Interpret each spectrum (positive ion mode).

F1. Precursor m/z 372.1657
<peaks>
[187.1119, 15] <C13H15O+ (C4H11NO7 lost)>
[189.0910, 18] <C12H13O2+ (C5H13NO6 lost)>
[203.1071, 21] <C13H15O2+ (C4H11NO6 lost)>
[215.1068, 17] <C14H15O2+ (C3H11NO6 lost)>
[217.0861, 21]
[217.1221, 16] <C14H17O2+ (C3H9NO6 lost)>
[231.1015, 35] <C14H15O3+ (C3H11NO5 lost)>
[233.1168, 21] <C14H17O3+ (C3H9NO5 lost)>
[235.0964, 16] <C13H15O4+ (C4H11NO4 lost)>
[245.1175, 23] <C15H17O3+ (C2H9NO5 lost)>
[249.1124, 24] <C14H17O4+ (C3H9NO4 lost)>
[259.0972, 38] <C15H15O4+ (C2H11NO4 lost)>
[263.0926, 16] <C14H15O5+ (C3H11NO3 lost)>
[263.1285, 22] <C15H19O4+ (C2H7NO4 lost)>
[273.1126, 24] <C16H17O4+ (CH9NO4 lost)>
[277.1078, 47] <C15H17O5+ (C2H9NO3 lost)>
[291.1233, 49] <C16H19O5+ (CH7NO3 lost)>
[295.1187, 23] <C15H19O6+ (C2H7NO2 lost)>
[305.1027, 26] <C16H17O6+ (CH9NO2 lost)>
[309.1339, 44] <C16H21O6+ (CH5NO2 lost)>
[319.1181, 44] <C17H19O6+ (2 H2O + NH3 lost)>
[319.1548, 23]
[323.1116, 42]
[337.1287, 100] <C17H21O7+ (H2O + NH3 lost)>
[337.1654, 22]
[340.1398, 17] <C16H22NO7+ (CH4O lost)>
[355.1380, 64]
[372.1710, 31]
</peaks>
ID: Ion C17H26NO8+, likely [M+NH4]+ of C17H22O8; structure open. RT = 276 s

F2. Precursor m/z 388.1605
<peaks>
[159.0806, 27] <C11H11O+>
[189.0908, 32] <C12H13O2+ (C5H13NO7 lost)>
[201.0914, 28] <C13H13O2+ (C4H13NO7 lost)>
[203.1071, 31] <C13H15O2+ (C4H11NO7 lost)>
[205.0858, 32] <C12H13O3+ (C5H13NO6 lost)>
[219.1015, 33] <C13H15O3+ (C4H11NO6 lost)>
[229.0865, 29] <C14H13O3+ (C3H13NO6 lost)>
[233.0812, 37]
[233.1167, 30] <C14H17O3+ (C3H9NO6 lost)>
[247.0966, 47] <C14H15O4+ (C3H11NO5 lost)>
[261.1124, 39] <C15H17O4+ (C2H9NO5 lost)>
[265.1073, 35] <C14H17O5+ (C3H9NO4 lost)>
[275.0916, 57] <C15H15O5+ (C2H11NO4 lost)>
[275.1277, 36] <C16H19O4+ (CH7NO5 lost)>
[279.1229, 34] <C15H19O5+ (C2H7NO4 lost)>
[289.1071, 33] <C16H17O5+ (CH9NO4 lost)>
[293.1021, 70] <C15H17O6+ (C2H9NO3 lost)>
[307.1177, 67] <C16H19O6+ (CH7NO3 lost)>
[307.1537, 30]
[311.1121, 44] <C15H19O7+ (C2H7NO2 lost)>
[321.0967, 56] <C16H17O7+ (CH9NO2 lost)>
[325.1285, 71] <C16H21O7+ (CH5NO2 lost)>
[335.1122, 48] <C17H19O7+ (2 H2O + NH3 lost)>
[335.1494, 49]
[339.1077, 54] <C16H19O8+ (CH7NO lost)>
[353.1228, 100] <C17H21O8+ (H2O + NH3 lost)>
[353.1604, 48]
[371.1309, 50]
</peaks>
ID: Ion C17H26NO9+, likely [M+NH4]+ of C17H22O9; structure open. Class: Prenol lipids. RT = 279 s

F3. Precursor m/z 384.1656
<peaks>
[173.0965, 18] <C12H13O+>
[201.0911, 20] <C13H13O2+ (C5H13NO6 lost)>
[215.1071, 28] <C14H15O2+ (C4H11NO6 lost)>
[217.1223, 18] <C14H17O2+ (C4H9NO6 lost)>
[229.1225, 18] <C15H17O2+ (C3H9NO6 lost)>
[243.1038, 24]
[257.1170, 26] <C16H17O3+ (C2H9NO5 lost)>
[261.1128, 22] <C15H17O4+ (C3H9NO4 lost)>
[271.0970, 28] <C16H15O4+ (C2H11NO4 lost)>
[275.1280, 28] <C16H19O4+ (C2H7NO4 lost)>
[285.1124, 20] <C17H17O4+ (CH9NO4 lost)>
[285.1487, 19]
[289.1080, 37] <C16H17O5+ (C2H9NO3 lost)>
[303.1231, 50] <C17H19O5+ (CH7NO3 lost)>
[306.1346, 24] <C16H20NO5+ (C2H6O3 lost)>
[307.1192, 20] <C16H19O6+ (C2H7NO2 lost)>
[317.1021, 22] <C17H17O6+ (CH9NO2 lost)>
[321.1339, 47] <C17H21O6+ (CH5NO2 lost)>
[331.1176, 44] <C18H19O6+ (2 H2O + NH3 lost)>
[331.1544, 33]
[334.1302, 25] <C17H20NO6+ (CH6O2 lost)>
[335.1132, 32] <C17H19O7+ (CH7NO lost)>
[349.1285, 100] <C18H21O7+ (H2O + NH3 lost)>
[349.1659, 36]
[352.1404, 27] <C17H22NO7+ (CH4O lost)>
[366.1539, 29]
[367.1375, 85]
[384.1660, 43] <precursor>
</peaks>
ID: Composition C18H26NO8+; not identified further. RT = 280 s

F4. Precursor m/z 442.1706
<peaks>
[227.1076, 27] <C15H15O2+>
[255.1024, 31]
[273.1129, 31] <C16H17O4+ (C4H11NO6 lost)>
[283.0973, 28] <C17H15O4+ (C3H13NO6 lost)>
[283.1336, 26] <C18H19O3+ (C2H9NO7 lost)>
[287.1285, 29] <C17H19O4+ (C3H9NO6 lost)>
[301.1079, 45] <C17H17O5+ (C3H11NO5 lost)>
[311.1285, 28] <C19H19O4+ (CH9NO6 lost)>
[315.1231, 36] <C18H19O5+ (C2H9NO5 lost)>
[319.1192, 31] <C17H19O6+ (C3H9NO4 lost)>
[329.1025, 40] <C18H17O6+ (C2H11NO4 lost)>
[329.1395, 39] <C19H21O5+ (CH7NO5 lost)>
[333.1343, 28] <C18H21O6+ (C2H7NO4 lost)>
[343.1176, 31] <C19H19O6+ (CH9NO4 lost)>
[343.1554, 30]
[347.1137, 54] <C18H19O7+ (C2H9NO3 lost)>
[361.1282, 53] <C19H21O7+ (CH7NO3 lost)>
[361.1664, 31]
[365.1213, 29]
[371.1508, 26]
[375.1049, 46]
[379.1404, 52] <C19H23O8+ (CH5NO2 lost)>
[389.1229, 52] <C20H21O8+ (2 H2O + NH3 lost)>
[389.1612, 44]
[393.1161, 47]
[407.1343, 100] <C20H23O9+ (H2O + NH3 lost)>
[407.1737, 49]
[425.1385, 58]
</peaks>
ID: Ion C20H28NO10+, likely [M+NH4]+ of C20H24O10; structure open. RT = 279 s

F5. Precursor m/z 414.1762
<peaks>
[201.0914, 20] <C13H13O2+>
[227.1069, 27] <C15H15O2+ (C4H13NO7 lost)>
[229.1223, 23] <C15H17O2+ (C4H11NO7 lost)>
[231.1015, 28] <C14H15O3+ (C5H13NO6 lost)>
[245.1172, 28] <C15H17O3+ (C4H11NO6 lost)>
[255.1021, 23] <C16H15O3+ (C3H13NO6 lost)>
[259.0970, 26]
[273.1128, 45] <C16H17O4+ (C3H11NO5 lost)>
[287.0927, 22] <C16H15O5+ (C3H13NO4 lost)>
[287.1286, 31] <C17H19O4+ (C2H9NO5 lost)>
[291.1235, 24] <C16H19O5+ (C3H9NO4 lost)>
[301.1077, 45] <C17H17O5+ (C2H11NO4 lost)>
[305.1030, 25] <C16H17O6+ (C3H11NO3 lost)>
[305.1385, 21] <C17H21O5+ (C2H7NO4 lost)>
[315.1234, 41] <C18H19O5+ (CH9NO4 lost)>
[319.1189, 56] <C17H19O6+ (C2H9NO3 lost)>
[329.1027, 21] <C18H17O6+ (CH11NO3 lost)>
[333.1341, 58] <C18H21O6+ (CH7NO3 lost)>
[337.1301, 25] <C17H21O7+ (C2H7NO2 lost)>
[347.1135, 46] <C18H19O7+ (CH9NO2 lost)>
[351.1447, 51] <C18H23O7+ (CH5NO2 lost)>
[361.1285, 57] <C19H21O7+ (2 H2O + NH3 lost)>
[361.1664, 30]
[365.1254, 34]
[379.1398, 100] <C19H23O8+ (H2O + NH3 lost)>
[379.1770, 23]
[397.1504, 64] <C19H25O9+ (NH3 lost)>
[414.1717, 26] <precursor>
</peaks>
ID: Ion C19H28NO9+, likely [M+NH4]+ of C19H24O9; structure open. RT = 278 s

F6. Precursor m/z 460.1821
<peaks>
[89.0603, 73] <C4H9O2+>
[133.0862, 59] <C6H13O3+>
[215.1074, 35] <C14H15O2+>
[217.0861, 41] <C13H13O3+>
[231.1013, 38] <C14H15O3+>
[245.0807, 42] <C14H13O4+>
[259.0971, 61]
[273.1129, 42]
[287.0920, 48]
[301.1077, 59] <C17H17O5+ (C3H13NO6 lost)>
[305.1027, 42]
[315.0863, 43] <C17H15O6+ (C3H15NO5 lost)>
[319.1181, 61] <C17H19O6+ (C3H11NO5 lost)>
[329.1021, 39] <C18H17O6+ (C2H13NO5 lost)>
[329.1392, 37] <C19H21O5+ (CH9NO6 lost)>
[333.0969, 49] <C17H17O7+ (C3H13NO4 lost)>
[333.1340, 40] <C18H21O6+ (C2H9NO5 lost)>
[347.1127, 75] <C18H19O7+ (C2H11NO4 lost)>
[361.1284, 49] <C19H21O7+ (CH9NO4 lost)>
[365.1238, 100] <C18H21O8+ (C2H9NO3 lost)>
[375.1047, 51]
[379.1397, 68] <C19H23O8+ (CH7NO3 lost)>
[389.1645, 35]
[393.1150, 73]
[397.1516, 44]
[407.1278, 79]
[411.1264, 51]
[425.1393, 95]
</peaks>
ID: Ion C20H30NO11+, likely [M+NH4]+ of C20H26O11; structure open. RT = 281 s

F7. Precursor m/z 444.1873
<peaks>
[227.1069, 24] <C15H15O2+>
[243.1015, 29] <C15H15O3+>
[257.1175, 24]
[261.1129, 25] <C15H17O4+ (C5H13NO6 lost)>
[271.0970, 35]
[285.1125, 42] <C17H17O4+ (C3H13NO6 lost)>
[287.1284, 25] <C17H19O4+ (C3H11NO6 lost)>
[289.1074, 32]
[299.1279, 25] <C18H19O4+ (C2H11NO6 lost)>
[303.1234, 44] <C17H19O5+ (C3H11NO5 lost)>
[313.1069, 30] <C18H17O5+ (C2H13NO5 lost)>
[317.1022, 31] <C17H17O6+ (C3H13NO4 lost)>
[317.1389, 33] <C18H21O5+ (C2H9NO5 lost)>
[331.1182, 58] <C18H19O6+ (C2H11NO4 lost)>
[335.1125, 27] <C17H19O7+ (C3H11NO3 lost)>
[345.1337, 42] <C19H21O6+ (CH9NO4 lost)>
[349.1287, 51] <C18H21O7+ (C2H9NO3 lost)>
[359.1128, 36] <C19H19O7+ (CH11NO3 lost)>
[363.1442, 65] <C19H23O7+ (CH7NO3 lost)>
[367.1407, 28] <C18H23O8+ (C2H7NO2 lost)>
[373.1262, 28]
[377.1237, 55] <C19H21O8+ (CH9NO2 lost)>
[381.1581, 33]
[391.1384, 71] <C20H23O8+ (2 H2O + NH3 lost)>
[395.1365, 38]
[409.1092, 24]
[409.1500, 100] <C20H25O9+ (H2O + NH3 lost)>
[427.1637, 41]
</peaks>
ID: Ion C20H30NO10+, likely [M+NH4]+ of C20H26O10; structure open. RT = 277 s

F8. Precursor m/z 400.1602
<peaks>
[201.0916, 26] <C13H13O2+ (C5H13NO7 lost)>
[215.1066, 29] <C14H15O2+ (C4H11NO7 lost)>
[231.1018, 32] <C14H15O3+ (C4H11NO6 lost)>
[241.1225, 25] <C16H17O2+ (C2H9NO7 lost)>
[259.0971, 35] <C15H15O4+ (C3H11NO5 lost)>
[259.1332, 27] <C16H19O3+ (C2H7NO6 lost)>
[273.1127, 37] <C16H17O4+ (C2H9NO5 lost)>
[277.1078, 31] <C15H17O5+ (C3H9NO4 lost)>
[287.0919, 44] <C16H15O5+ (C2H11NO4 lost)>
[287.1279, 39] <C17H19O4+ (CH7NO5 lost)>
[291.1233, 28] <C16H19O5+ (C2H7NO4 lost)>
[301.1076, 29] <C17H17O5+ (CH9NO4 lost)>
[301.1438, 39]
[305.1023, 49] <C16H17O6+ (C2H9NO3 lost)>
[305.1388, 27] <C17H21O5+ (CH5NO4 lost)>
[319.1178, 49] <C17H19O6+ (CH7NO3 lost)>
[319.1546, 42]
[323.1141, 29] <C16H19O7+ (C2H7NO2 lost)>
[333.0968, 36] <C17H17O7+ (CH9NO2 lost)>
[333.1340, 30]
[337.1285, 61] <C17H21O7+ (CH5NO2 lost)>
[347.1122, 38] <C18H19O7+ (2 H2O + NH3 lost)>
[347.1497, 57]
[351.1086, 44] <C17H19O8+ (CH7NO lost)>
[365.1229, 100] <C18H21O8+ (H2O + NH3 lost)>
[365.1606, 67]
[383.1336, 58] <C18H23O9+ (NH3 lost)>
[383.1722, 28]
</peaks>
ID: Ion C18H26NO9+, likely [M+NH4]+ of C18H22O9; structure open. RT = 277 s

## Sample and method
Source given for the study: environmental samples
Instrument: Q Exactive
Preparation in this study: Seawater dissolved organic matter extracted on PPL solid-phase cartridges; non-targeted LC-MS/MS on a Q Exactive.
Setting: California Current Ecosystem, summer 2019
Extract: PPL solid-phase extraction
Material: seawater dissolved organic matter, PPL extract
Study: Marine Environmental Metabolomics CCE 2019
